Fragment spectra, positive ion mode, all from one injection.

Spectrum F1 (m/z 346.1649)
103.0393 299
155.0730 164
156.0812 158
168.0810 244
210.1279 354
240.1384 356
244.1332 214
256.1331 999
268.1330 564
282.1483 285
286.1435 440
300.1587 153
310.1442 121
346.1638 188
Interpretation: C19H24NO5+; most likely C19H23NO5 as [M+H]+. No structure assigned. (p = 0.91). Retention 3.8 min.
Fragment ions: 346.1638: precursor; 310.1442: C19H20NO3+; 286.1435: C17H20NO3+; 268.1330: C17H18NO2+; 256.1331: C16H18NO2+; 244.1332: C15H18NO2+; 240.1384: C16H18NO+; 210.1279: C15H16N+; 168.0810: C12H10N+; 156.0812: C11H10N+; 155.0730: C11H9N+•; 103.0393: C4H7O3+

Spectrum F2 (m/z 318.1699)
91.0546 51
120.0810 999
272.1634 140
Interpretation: Ion formula C18H24NO4+; adduct and structure open. (p = 1.00). Retention 3.8 min.
Fragment ions: 120.0810: C8H10N+; 91.0546: C7H7+

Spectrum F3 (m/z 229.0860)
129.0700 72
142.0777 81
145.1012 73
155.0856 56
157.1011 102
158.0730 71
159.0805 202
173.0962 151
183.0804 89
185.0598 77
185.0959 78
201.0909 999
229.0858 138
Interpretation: Ion formula C14H13O3+; adduct and structure open. (p = 1.00). Retention 3.8 min.
Structure candidates, most likely first: trioxsalen, Cc1cc2cc3c(C)cc(=O)oc3c(C)c2o1 as [M+H]+ 27%; CC12CCCC(C=O)=C1C(=O)OC2c1ccoc1 as [M+H-H2O]+ 8%; Cc1c2c(cc3c1C(=O)C(C)(O)C3)COC(=O)C2 as [M+H-H2O]+ 6%; Cc1c2c(cc3c1C(=O)C(C)(O)C3)C(=O)OCC2 as [M+H-H2O]+ 4%; something else 55%
Fragment ions: 229.0858: precursor; 201.0909: C13H13O2+; 185.0959: C13H13O+; 185.0598: C12H9O2+; 183.0804: C13H11O+; 173.0962: C12H13O+; 159.0805: C11H11O+; 157.1011: C12H13+; 155.0856: C12H11+; 145.1012: C11H13+; 129.0700: C10H9+

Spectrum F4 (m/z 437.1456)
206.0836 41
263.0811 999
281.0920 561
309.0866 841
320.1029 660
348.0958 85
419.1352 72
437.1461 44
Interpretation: C22H21N4O6+; most likely C22H20N4O6 as [M+H]+. No structure assigned. (p = 0.94). Retention 3.8 min.
Fragment ions: 437.1461: precursor; 419.1352: C22H19N4O5+; 320.1029: C18H14N3O3+; 309.0866: C17H13N2O4+; 281.0920: C16H13N2O3+; 263.0811: C16H11N2O2+

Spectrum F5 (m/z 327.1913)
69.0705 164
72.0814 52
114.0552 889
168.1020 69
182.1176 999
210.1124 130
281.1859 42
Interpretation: C16H27N2O5+; most likely C16H26N2O5 as [M+H]+. No structure assigned. (p = 0.95). Retention 3.8 min.
Fragment ions: 281.1859: C15H25N2O3+; 210.1124: C11H16NO3+; 182.1176: C10H16NO2+; 168.1020: C9H14NO2+; 114.0552: C5H8NO2+; 72.0814: C4H10N+; 69.0705: C5H9+

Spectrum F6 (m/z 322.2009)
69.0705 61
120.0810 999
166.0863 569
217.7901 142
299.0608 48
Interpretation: C18H28NO4+; most likely C18H27NO4 as [M+H]+. No structure assigned. Likely class: Carboxylic acids and derivatives. (p = 0.97). Retention 3.8 min.
Fragment ions: 166.0863: C9H12NO2+; 120.0810: C8H10N+; 69.0705: C5H9+

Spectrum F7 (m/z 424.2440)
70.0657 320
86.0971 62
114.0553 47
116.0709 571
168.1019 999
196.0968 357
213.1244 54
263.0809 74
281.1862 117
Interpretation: C21H34N3O6+; most likely C21H33N3O6 as [M+H]+. No structure assigned. (p = 0.95). Retention 3.8 min.
Fragment ions: 281.1862: C15H25N2O3+; 213.1244: C10H17N2O3+; 196.0968: C10H14NO3+; 168.1019: C9H14NO2+; 116.0709: C5H10NO2+; 114.0553: C5H8NO2+; 86.0971: C5H12N+; 70.0657: C4H8N+

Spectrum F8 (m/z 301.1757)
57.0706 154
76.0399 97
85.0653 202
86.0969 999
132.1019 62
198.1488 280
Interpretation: C14H25N2O5+; most likely C14H24N2O5 as [M+H]+. No structure assigned. (p = 0.99). Retention 3.8 min.
Fragment ions: 198.1488: C11H20NO2+; 132.1019: C6H14NO2+; 86.0969: C5H12N+; 85.0653: C5H9O+; 76.0399: C2H6NO2+; 57.0706: C4H9+

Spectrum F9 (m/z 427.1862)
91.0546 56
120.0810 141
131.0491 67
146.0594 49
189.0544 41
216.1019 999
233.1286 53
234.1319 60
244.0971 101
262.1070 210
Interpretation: C23H27N2O6+; most likely C23H26N2O6 as [M+H]+. No structure assigned. (p = 0.94). Retention 3.9 min.
Structure candidates for C23H26N2O6 [M+H]+, most likely first: O=C(CCCC(=O)NC(Cc1ccccc1)C(=O)O)NC(Cc1ccccc1)C(=O)O (in silico) 12%; something else 88%
Fragment ions: 262.1070: C14H16NO4+; 244.0971: C14H14NO3+; 233.1286: C13H17N2O2+; 216.1019: C13H14NO2+; 189.0544: C11H9O3+; 146.0594: C9H8NO+; 131.0491: C9H7O+; 120.0810: C8H10N+; 91.0546: C7H7+

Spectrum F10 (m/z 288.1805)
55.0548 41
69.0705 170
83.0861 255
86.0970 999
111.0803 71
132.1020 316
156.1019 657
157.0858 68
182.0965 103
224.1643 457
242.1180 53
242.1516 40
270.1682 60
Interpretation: Level 3: related to the [M+H]+ ion of 2-(3-carboxypropanoylamino)-3-methylpentanoic acid, CCC(C)C(NC(=O)CCC(=O)O)C(=O)O, with +C4H8 (+56.0626 Da). Formula C14H25NO5, [M+H]+. The formula is firmer than the structure. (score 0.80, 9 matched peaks). Retention 3.9 min.
Fragment ions: 224.1643: C13H22NO2+; 157.0858: C8H13O3+; 156.1019: C8H14NO2+; 132.1020: C6H14NO2+; 111.0803: C7H11O+; 86.0970: C5H12N+; 69.0705: C5H9+

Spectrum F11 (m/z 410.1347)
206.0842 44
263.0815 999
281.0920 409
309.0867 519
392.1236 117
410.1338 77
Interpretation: C21H20N3O6+; most likely C21H19N3O6 as [M+H]+. No structure assigned. (p = 0.96). Retention 3.9 min.
Structure candidates for C21H19N3O6 [M+H]+, most likely first: CC(O)C(NC(=O)c1cc2c([nH]c3ccccc32)c(-c2ccc(CO)o2)n1)C(=O)O (in silico) 16%; something else 84%
Fragment ions: 410.1338: precursor; 309.0867: C17H13N2O4+; 281.0920: C16H13N2O3+; 263.0815: C16H11N2O2+

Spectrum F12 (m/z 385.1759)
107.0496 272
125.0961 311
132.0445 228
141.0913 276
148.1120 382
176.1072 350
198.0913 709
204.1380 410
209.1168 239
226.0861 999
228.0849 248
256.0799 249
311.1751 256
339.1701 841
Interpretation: C21H25N2O5+; most likely C21H24N2O5 as [M+H]+. No structure assigned. (p = 0.94). Retention 3.9 min.
Fragment ions: 339.1701: C20H23N2O3+; 311.1751: C19H23N2O2+; 226.0861: C14H12NO2+; 209.1168: C12H17O3+; 204.1380: C13H18NO+; 198.0913: C13H12NO+; 176.1072: C11H14NO+; 148.1120: C10H14N+; 141.0913: C8H13O2+; 132.0445: C8H6NO+; 125.0961: C8H13O+; 107.0496: C7H7O+

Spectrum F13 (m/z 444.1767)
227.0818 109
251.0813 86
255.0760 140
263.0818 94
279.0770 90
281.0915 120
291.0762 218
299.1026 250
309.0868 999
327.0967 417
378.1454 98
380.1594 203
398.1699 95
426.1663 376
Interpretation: C22H26N3O7+; most likely C22H25N3O7 as [M+H]+. No structure assigned. (p = 0.98). Retention 3.9 min.
Fragment ions: 426.1663: C22H24N3O6+; 380.1594: C18H24N2O7+•; 378.1454: C21H20N3O4+; 309.0868: C17H13N2O4+; 299.1026: C16H15N2O4+; 279.0770: C16H11N2O3+; 263.0818: C16H11N2O2+; 255.0760: C14H11N2O3+; 251.0813: C15H11N2O2+; 227.0818: C13H11N2O2+

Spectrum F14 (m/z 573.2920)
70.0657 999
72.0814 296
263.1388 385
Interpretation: Ion formula C29H41N4O8+; adduct and structure open. Likely class: Carboxylic acids and derivatives. This ion alone may not settle the call. (p = 0.97). Retention 3.9 min.
Fragment ions: 263.1388: C14H19N2O3+; 72.0814: C4H10N+; 70.0657: C4H8N+

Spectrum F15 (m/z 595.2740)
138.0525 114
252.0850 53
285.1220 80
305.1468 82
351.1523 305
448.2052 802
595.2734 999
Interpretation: C29H40N4NaO8+; most likely C29H40N4O8 as [M+Na]+. No structure assigned. (p = 0.98). Retention 3.9 min.
Fragment ions: 595.2734: precursor; 448.2052: C20H31N3NaO7+; 285.1220: C14H18N2NaO3+; 252.0850: C10H15NNaO5+; 138.0525: C5H9NNaO2+

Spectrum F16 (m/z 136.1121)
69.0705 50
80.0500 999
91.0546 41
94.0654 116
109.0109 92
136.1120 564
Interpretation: Ion formula C9H14N+; adduct and structure open. (p = 1.00). Retention 3.9 min.
Fragment ions: 136.1120: precursor; 94.0654: C6H8N+; 91.0546: C7H7+; 80.0500: C5H6N+; 69.0705: C5H9+

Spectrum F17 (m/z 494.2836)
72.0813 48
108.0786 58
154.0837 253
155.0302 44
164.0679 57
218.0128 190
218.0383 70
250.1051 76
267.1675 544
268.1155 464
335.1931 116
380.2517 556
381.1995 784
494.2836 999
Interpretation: C23H41N3NaO7+; most likely C23H41N3O7 as [M+Na]+. No structure assigned. Likely class: Carboxylic acids and derivatives. (p = 0.99). Retention 3.9 min.
Fragment ions: 494.2836: precursor; 381.1995: C17H30N2NaO6+; 380.2517: C18H35N3NaO4+; 268.1155: C11H19NNaO5+; 267.1675: C12H24N2NaO3+; 250.1051: C11H17NNaO4+; 218.0383: C4H9N3NaO6+; 164.0679: C7H11NNaO2+; 155.0302: C2H7N2O6+; 154.0837: C6H13NNaO2+; 108.0786: C5H11NNa+; 72.0813: C4H10N+

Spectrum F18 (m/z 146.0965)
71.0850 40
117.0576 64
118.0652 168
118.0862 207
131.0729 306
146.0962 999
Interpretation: Ion formula C10H12N+; adduct and structure open. Possibly formed in the source. (p = 1.00). Retention 3.9 min.
Fragment ions: 146.0962: precursor; 131.0729: C9H9N+•; 118.0652: C8H8N+; 117.0576: C8H7N+•

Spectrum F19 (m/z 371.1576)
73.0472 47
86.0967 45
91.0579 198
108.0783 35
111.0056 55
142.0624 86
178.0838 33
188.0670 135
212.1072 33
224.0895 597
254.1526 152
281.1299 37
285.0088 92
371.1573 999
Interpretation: C18H24N2NaO5+; most likely C18H24N2O5 as [M+Na]+. No structure assigned. (p = 0.93). Retention 3.9 min.
Fragment ions: 371.1573: precursor; 281.1299: C17H17N2O2+; 254.1526: C15H21NNaO+; 224.0895: C9H15NNaO4+; 212.1072: C14H14NO+; 178.0838: C8H13NNaO2+; 142.0624: C8H9NNa+; 111.0056: C3H4NaO3+; 108.0783: C5H11NNa+; 86.0967: C5H12N+

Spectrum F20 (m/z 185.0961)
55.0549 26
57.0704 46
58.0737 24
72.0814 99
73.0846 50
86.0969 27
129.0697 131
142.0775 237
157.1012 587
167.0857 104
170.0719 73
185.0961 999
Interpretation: Ion formula C13H13O+; adduct and structure open. (p = 1.00). Retention 4.0 min.
Fragment ions: 185.0961: precursor; 167.0857: C13H11+; 157.1012: C12H13+; 142.0775: C11H10+•; 129.0697: C10H9+; 55.0549: C4H7+

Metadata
The study covers: Botrytis cinerea, Bacillus subtilis
MS platform: Q Exactive HF
Study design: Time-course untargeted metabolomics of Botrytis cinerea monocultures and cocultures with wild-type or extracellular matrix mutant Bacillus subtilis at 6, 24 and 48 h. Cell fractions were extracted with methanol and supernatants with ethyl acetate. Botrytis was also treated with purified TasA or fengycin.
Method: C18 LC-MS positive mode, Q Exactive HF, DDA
Dataset: Botrytis-Bacillus - Interaction
